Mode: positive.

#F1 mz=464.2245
132.066(100) [C5H10NO3+], 143.118(7) [C7H15N2O+], 171.113(3), 185.129(27) [C9H17N2O2+], 213.124(13) [C10H17N2O3+], 221.129(5) [C12H17N2O2+], 245.150(7) [C11H21N2O4+], 249.124(6) [C13H17N2O3+], 269.150(14) [C13H21N2O4+], 287.161(4)
Annotation?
C19H34N3O10+; most likely C19H33N3O10 as [M+H]+. No structure assigned. Estimated probability 0.91. Retention time: 1.2 min.

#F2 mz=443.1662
120.081(64) [C8H10N+], 144.081(10) [C10H10N+], 162.092(100) [C10H12NO+], 235.108(8) [C12H15N2O3+], 277.118(8) [C14H17N2O4+], 281.114(46) [C13H17N2O5+], 305.114(9) [C15H17N2O5+], 323.124(53) [C15H19N2O6+], 324.127(8), 359.124(30) [C18H19N2O6+ (loss of CH8O4)]
What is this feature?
C19H27N2O10+; most likely C19H26N2O10 as [M+H]+. No structure assigned. Class: Carboxylic acids and derivatives. Estimated probability 0.99. Retention time: 1.6 min.

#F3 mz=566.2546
250.153(23) [C11H21N3NaO2+], 274.153(4) [C13H21N3NaO2+], 319.175(5), 339.092(6) [C11H16N4NaO7+], 347.169(6), 365.180(28), 366.183(4), 548.244(2) [C22H35N7NaO8+ (loss of H2O)], 549.228(5) [C22H34N6NaO9+ (loss of NH3)], 566.255(100) [C22H37N7NaO9+ precursor]
Which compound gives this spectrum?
C22H37N7NaO9+; most likely C22H37N7O9 as [M+Na]+. No structure assigned. Estimated probability 0.94. Retention time: 1.6 min.

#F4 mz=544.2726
115.087(88) [C5H11N2O+], 183.113(23) [C9H15N2O2+], 201.123(100) [C9H17N2O3+], 202.082(29) [C7H12N3O4+], 343.198(22), 367.161(28) [C16H23N4O6+], 385.172(100) [C16H25N4O7+], 395.156(21) [C17H23N4O7+], 402.199(46) [C16H28N5O7+], 413.167(64) [C17H25N4O8+]
What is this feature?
Composition C22H38N7O9+; not identified further. Class: Polypeptides. Estimated probability 1.00. Retention time: 1.7 min.

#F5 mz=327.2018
133.086(100) [C6H13O3+], 169.134(9), 177.112(18) [C8H17O4+], 183.149(13), 197.129(8), 211.144(8), 213.124(5), 215.139(9), 229.155(69), 282.098(10)
What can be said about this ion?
[M+H]+ of C14H30O8: heptaethylene glycol, OCCOCCOCCOCCOCCOCCOCCO, or an isomer much like it. Estimated probability 0.99. Retention time: 2.0 min.
Possible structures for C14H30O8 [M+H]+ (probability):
0.42 heptaethylene glycol, OCCOCCOCCOCCOCCOCCOCCO
0.58 not listed

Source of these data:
Organism: Lysinibacillus sp. BK089
Acquired on: Q Exactive
Study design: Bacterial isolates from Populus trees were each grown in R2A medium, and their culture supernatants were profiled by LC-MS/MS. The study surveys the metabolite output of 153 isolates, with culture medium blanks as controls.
Sample metadata: medium: R2A; material: culture supernatant; method: C18 reverse phase, positive mode, Q Exactive; strain: Lysinibacillus sp. BK089; extract: methanol-water (1:1)
Data set: Populus trees 153 microbial isolates
Keywords: Populus tree, Plant-microbiome
